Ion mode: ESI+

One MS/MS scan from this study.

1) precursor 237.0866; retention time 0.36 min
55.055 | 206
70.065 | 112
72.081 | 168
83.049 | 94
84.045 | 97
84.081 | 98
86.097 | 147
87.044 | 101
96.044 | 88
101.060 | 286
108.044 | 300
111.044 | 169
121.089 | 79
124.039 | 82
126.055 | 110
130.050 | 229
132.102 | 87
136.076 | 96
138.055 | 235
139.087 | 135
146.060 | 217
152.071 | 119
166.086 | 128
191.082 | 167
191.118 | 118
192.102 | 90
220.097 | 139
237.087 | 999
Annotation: Best ion formula, uncertain: C11H13N2O4+.
Peaks: 55.055 C4H7+; 70.065 C4H8N+; 83.049 C5H7O+; 84.045 C4H6NO+; 84.081 C5H10N+; 87.044 C4H7O2+; 96.044 C5H6NO+; 101.060 C5H9O2+; 108.044 C6H6NO+; 111.044 C6H7O2+; 121.089 C8H11N+•; 124.039 C6H6NO2+; 126.055 C6H8NO2+; 130.050 C5H8NO3+; 136.076 C8H10NO+; 138.055 C7H8NO2+ (C4H5NO2 lost); 139.087 C7H11N2O+ (C4H2O3 lost); 146.060 C9H8NO+ (C2H5NO3 lost); 152.071 C8H10NO2+ (C3H3NO2 lost); 166.086 C9H12NO2+ (C2HNO2 lost); 191.082 C10H11N2O2+ (CH2O2 lost); 237.087 C11H13N2O4+ precursor
